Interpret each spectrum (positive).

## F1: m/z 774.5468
dominant (above 50% of base peak) at m/z 184.0745 [C5H15NO4P+] 385.2760 [C25H37O3+].
major (20-50%) at m/z 390.2788 [C20H41NO4P+].
minor (5-20%) at m/z 91.0547 [C7H7+] 93.0704 [C7H9+] 95.0861 [C7H11+] 119.0863 [C9H11+] 131.0864 [C10H11+] 133.1018 [C10H13+] 145.1021 [C11H13+] 185.0780 186.0789 292.3019 [C20H38N+].
trace (below 5%) at m/z 105.0705 [C8H9+] 107.0862 [C8H11+] 117.0706 121.1019 [C9H13+].
Best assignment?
Composition C45H77NO7P+; not identified further. Class: Glycerophospholipids. RT 1203 s.

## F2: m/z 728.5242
dominant (above 50% of base peak) at m/z 146.9828 [C2H5NaO4P+] 545.4576 [C33H62NaO4+] 669.4511 [C35H67NaO8P+ (C3H9N lost)] 728.5247 [precursor].
major (20-50%) at m/z 523.4756 [C33H63O4+].
Best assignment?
Composition C38H76NNaO8P+; not identified further. Class: Glycerophospholipids. RT 1101 s.

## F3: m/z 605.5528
dominant (above 50% of base peak) at m/z 605.5536 [precursor].
major (20-50%) at m/z 95.0860 [C7H11+] 97.1017 [C7H13+] 109.1017 [C8H13+].
minor (5-20%) at m/z 111.1174 [C8H15+] 121.1018 [C9H13+] 123.1175 [C9H15+] 135.1176 [C10H15+] 137.1332 [C10H17+] 149.1333 [C11H17+] 247.2431 [C18H31+] 265.2541 [C18H33O+] 267.2694 [C18H35O+].
trace (below 5%) at m/z 93.0704 [C7H9+] 107.0861 [C8H11+] 125.1333 [C9H17+] 139.1130 151.1490 [C11H19+] 153.1283 [C10H17O+] 163.1489 [C12H19+] 165.1647 [C12H21+] 249.2597 [C18H33+].
What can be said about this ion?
Composition C39H73O4+; not identified further. Class: Glycerolipids. RT 1141 s.

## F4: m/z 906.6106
dominant (above 50% of base peak) at m/z 432.1651 [C15H31NO11P+] 624.4518 [C35H62NO8+] 906.6129 [precursor].
major (20-50%) at m/z 240.0766 455.4654 [C33H59+] 473.2689 [C24H42O7P+] 726.7021 744.9028 762.5864 [C45H81NO6P+] 786.7699.
minor (5-20%) at m/z 277.0459 625.5171 668.5406 [C39H75NO5P+] 754.5292 846.8165 853.5742 863.0132.
trace (below 5%) at m/z 654.2289.
What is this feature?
Composition C47H89NO13P+; not identified further. Class: Glycerophospholipids. Another ion of the same compound would help confirm this. RT 1117 s.

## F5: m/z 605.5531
dominant (above 50% of base peak) at m/z 95.0861 [C7H11+] 605.5539 [precursor].
major (20-50%) at m/z 97.1017 [C7H13+] 109.1018 [C8H13+] 265.2542 [C18H33O+].
minor (5-20%) at m/z 93.0704 [C7H9+] 107.0861 [C8H11+] 111.1175 [C8H15+] 121.1019 [C9H13+] 123.1175 [C9H15+] 135.1176 [C10H15+] 137.1333 [C10H17+] 149.1334 [C11H17+] 151.1490 [C11H19+] 247.2435 [C18H31+] 267.2697 [C18H35O+].
trace (below 5%) at m/z 111.0812 [C7H11O+] 125.1333 [C9H17+] 153.1286 163.1491 [C12H19+] 165.1646 [C12H21+] 249.2593.
What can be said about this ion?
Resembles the [M+H-H2O]+ spectrum of DG 34:1 (m/z 577.5190); the precursor differs by +C2H4. That gives C39H73O4+. The formula is firmer than the structure. RT 1151 s.

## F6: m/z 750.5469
dominant (above 50% of base peak) at m/z 609.5283 [C41H69O3+].
major (20-50%) at m/z 184.0747 [C5H15NO4P+] 354.2813 [C24H36NO+] 361.2762 [C23H37O3+] 387.2913 [C25H39O3+].
minor (5-20%) at m/z 91.0549 [C7H7+] 93.0706 [C7H9+] 95.0862 [C7H11+] 99.1175 [C7H15+] 105.0706 [C8H9+] 107.0861 [C8H11+] 109.1020 [C8H13+] 119.0864 [C9H11+] 121.1020 [C9H13+] 131.0865 [C10H11+] 133.1021 [C10H13+] 145.1021 [C11H13+] 147.1178 [C11H15+] 161.1337 [C12H17+] 364.2628 [C18H39NO4P+] 390.2784 [C20H41NO4P+] 397.2735 [C19H42O6P+].
What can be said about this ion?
Composition C43H77NO7P+; not identified further. Class: Glycerophospholipids. RT 1209 s.

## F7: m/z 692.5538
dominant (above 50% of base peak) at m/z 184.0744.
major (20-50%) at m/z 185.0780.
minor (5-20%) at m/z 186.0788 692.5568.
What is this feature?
Unknown. RT 1170 s.

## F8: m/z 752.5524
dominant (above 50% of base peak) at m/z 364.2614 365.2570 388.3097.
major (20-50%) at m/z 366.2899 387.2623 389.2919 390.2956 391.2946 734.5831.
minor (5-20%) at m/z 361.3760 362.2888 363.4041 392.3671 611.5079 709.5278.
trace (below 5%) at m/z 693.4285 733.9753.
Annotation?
No annotation. RT 1228 s.

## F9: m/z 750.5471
dominant (above 50% of base peak) at m/z 387.2917 [C25H39O3+].
major (20-50%) at m/z 361.2760 [C23H37O3+].
minor (5-20%) at m/z 91.0548 [C7H7+] 93.0705 [C7H9+] 95.0861 [C7H11+] 105.0705 [C8H9+] 107.0862 [C8H11+] 119.0863 [C9H11+] 121.1020 [C9H13+] 133.1020 [C10H13+] 203.1808 [C15H23+] 266.2860 [C18H36N+] 292.3017 [C20H38N+] 364.2634 [C18H39NO4P+] 390.2791 [C20H41NO4P+].
trace (below 5%) at m/z 109.1019 [C8H13+] 117.0706 129.0556 131.0864 [C10H11+] 135.1176 145.1022 147.1178.
Annotation?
Composition C43H77NO7P+; not identified further. Class: Glycerophospholipids. RT 1233 s.

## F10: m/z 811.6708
dominant (above 50% of base peak) at m/z 184.0744 [C5H15NO4P+].
major (20-50%) at m/z 185.0779.
minor (5-20%) at m/z 186.0789 207.9994.
What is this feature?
Fragments are those of a sphingomyelin. Mass fits SM 42:3;O2, C47H91N2O6P, as [M+H]+. RT 1176 s.

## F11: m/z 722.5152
dominant (above 50% of base peak) at m/z 184.0745 [C5H15NO4P+].
major (20-50%) at m/z 185.0781.
minor (5-20%) at m/z 186.0790 359.2601 [C23H35O3+].
trace (below 5%) at m/z 266.2854 [C18H36N+] 364.2636 [C18H39NO4P+].
What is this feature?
Composition C41H73NO7P+; not identified further. Class: Glycerophospholipids. RT 1142 s.

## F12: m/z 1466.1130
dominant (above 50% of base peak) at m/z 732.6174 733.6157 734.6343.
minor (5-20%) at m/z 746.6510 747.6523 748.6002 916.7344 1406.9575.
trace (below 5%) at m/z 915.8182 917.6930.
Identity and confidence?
Not annotated. RT 1128 s.

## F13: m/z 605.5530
dominant (above 50% of base peak) at m/z 95.0861 [C7H11+] 605.5543 [precursor].
major (20-50%) at m/z 97.1018 [C7H13+] 109.1018 [C8H13+].
minor (5-20%) at m/z 111.1175 [C8H15+] 121.1020 [C9H13+] 123.1176 [C9H15+] 135.1177 [C10H15+] 137.1334 [C10H17+] 149.1334 [C11H17+] 247.2436 [C18H31+] 265.2543 [C18H33O+] 267.2699 [C18H35O+].
trace (below 5%) at m/z 93.0705 [C7H9+] 107.0862 [C8H11+] 113.0967 [C7H13O+] 125.1332 [C9H17+] 151.1490 [C11H19+] 163.1492 [C12H19+] 165.1649 [C12H21+] 239.2387 [C16H31O+] 293.2858 [C20H37O+].
Best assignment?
Ion C39H73O4+, likely [M+H-H2O]+ of C39H74O5; structure open. Class: Glycerolipids. RT 1124 s.

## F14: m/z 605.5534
dominant (above 50% of base peak) at m/z 605.5535 [precursor].
major (20-50%) at m/z 95.0860 [C7H11+] 97.1017 [C7H13+] 109.1017 [C8H13+].
minor (5-20%) at m/z 111.1174 [C8H15+] 121.1018 [C9H13+] 123.1174 [C9H15+] 135.1175 [C10H15+] 137.1332 [C10H17+] 149.1333 [C11H17+] 247.2434 [C18H31+] 265.2540 [C18H33O+] 267.2697 [C18H35O+].
trace (below 5%) at m/z 93.0703 [C7H9+] 107.0860 [C8H11+] 111.0811 [C7H11O+] 125.1332 [C9H17+] 151.1490 [C11H19+] 153.1281 163.1490 [C12H19+] 165.1645 [C12H21+] 249.2589.
Best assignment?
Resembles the [M+H-H2O]+ spectrum of DG 34:1 (m/z 577.5190); the precursor differs by +C2H4. That gives C39H73O4+. Treat the relationship as a lead only. RT 1132 s.

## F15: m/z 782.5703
dominant (above 50% of base peak) at m/z 146.9827 [C2H5NaO4P+] 599.5048 [C37H68NaO4+].
major (20-50%) at m/z 577.5227 [C37H69O4+].
minor (5-20%) at m/z 723.4980 [C39H73NaO8P+ (C3H9N lost)].
trace (below 5%) at m/z 467.2560 [C23H41NaO6P+] 782.5719 [precursor].
Best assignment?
Lipid PC 34:1 (C42H82NO8P, [M+Na]+); chains and positions are not fixed. RT 1242 s.

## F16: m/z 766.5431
dominant (above 50% of base peak) at m/z 184.0743 [C5H15NO4P+] 625.5223 [C41H69O4+].
major (20-50%) at m/z 339.2910 [C21H39O3+].
minor (5-20%) at m/z 91.0547 [C7H7+] 93.0703 [C7H9+] 95.0860 [C7H11+] 105.0704 [C8H9+] 109.1017 [C8H13+] 119.0861 [C9H11+] 121.1018 [C9H13+] 133.1019 [C10H13+] 203.1805 [C15H23+] 265.2540 [C18H33O+].
trace (below 5%) at m/z 97.1017 [C7H13+] 107.0860 [C8H11+] 117.0704 123.1175 131.0863 [C10H11+] 135.1175 [C10H15+] 147.1177 330.2808 [C22H36NO+] 393.3022.
What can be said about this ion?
Composition C43H77NO8P+; not identified further. Class: Glycerophospholipids. RT 1165 s.

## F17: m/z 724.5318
dominant (above 50% of base peak) at m/z 361.2761 [C23H37O3+].
major (20-50%) at m/z 266.2859 [C18H36N+] 364.2633 [C18H39NO4P+].
minor (5-20%) at m/z 91.0548 [C7H7+] 93.0704 [C7H9+] 95.0861 [C7H11+] 105.0705 [C8H9+] 107.0862 [C8H11+] 119.0863 [C9H11+] 121.1019 [C9H13+] 129.0555 [C6H9O3+] 131.0864 [C10H11+] 133.1021 [C10H13+] 203.1807 [C15H23+] 269.2283 [C20H29+].
trace (below 5%) at m/z 109.1019 [C8H13+] 117.0707 [C9H9+] 135.1177 147.1179 [C11H15+] 157.1023 [C12H13+] 161.1337 171.1178 [C13H15+].
What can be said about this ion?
Composition C41H75NO7P+; not identified further. Class: Glycerophospholipids. RT 1226 s.

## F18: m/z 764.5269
dominant (above 50% of base peak) at m/z 184.0745 [C5H15NO4P+] 339.2914 [C21H39O3+] 623.5070 [C41H67O4+].
minor (5-20%) at m/z 91.0548 [C7H7+] 93.0705 [C7H9+] 95.0861 [C7H11+] 104.1074 [C5H14NO+] 105.0704 [C8H9+] 107.0862 [C8H11+] 109.1018 [C8H13+] 117.0705 [C9H9+] 119.0863 [C9H11+] 121.1020 [C9H13+] 131.0863 [C10H11+] 133.1020 [C10H13+] 135.1179 [C10H15+] 159.1176 [C12H15+] 201.1644 [C15H21+] 264.2710 [C18H34N+] 265.2544 [C18H33O+] 328.2646 [C22H34NO+] 337.2755 [C21H37O3+].
Best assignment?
Composition C43H75NO8P+; not identified further. Class: Glycerophospholipids. RT 1100 s.

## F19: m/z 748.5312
dominant (above 50% of base peak) at m/z 184.0744 [C5H15NO4P+].
major (20-50%) at m/z 185.0780.
minor (5-20%) at m/z 186.0789 359.2599 [C23H35O3+].
trace (below 5%) at m/z 390.2797.
What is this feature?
Composition C43H75NO7P+; not identified further. Class: Glycerophospholipids. RT 1155 s.

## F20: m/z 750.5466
dominant (above 50% of base peak) at m/z 387.2921 [C25H39O3+].
major (20-50%) at m/z 361.2763 [C23H37O3+].
minor (5-20%) at m/z 91.0548 [C7H7+] 93.0705 [C7H9+] 95.0862 [C7H11+] 105.0706 [C8H9+] 107.0863 [C8H11+] 119.0863 [C9H11+] 121.1021 [C9H13+] 133.1022 [C10H13+] 203.1810 [C15H23+] 266.2863 [C18H36N+] 292.3022 [C20H38N+] 364.2635 [C18H39NO4P+] 390.2795 [C20H41NO4P+].
trace (below 5%) at m/z 109.1018 [C8H13+] 117.0707 129.0556 131.0866 [C10H11+] 135.1178 145.1022 147.1179.
Which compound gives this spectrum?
Composition C43H77NO7P+; not identified further. Class: Glycerophospholipids. RT 1224 s.

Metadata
Source: Homo sapiens
MS platform: LTQ Orbitrap Velos
Preparation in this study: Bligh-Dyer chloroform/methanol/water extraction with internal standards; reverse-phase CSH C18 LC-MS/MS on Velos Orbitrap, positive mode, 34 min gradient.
Run details: treatment: viral protein E plasmid; material: cells; time: 48 h; strain: HEK293T
Data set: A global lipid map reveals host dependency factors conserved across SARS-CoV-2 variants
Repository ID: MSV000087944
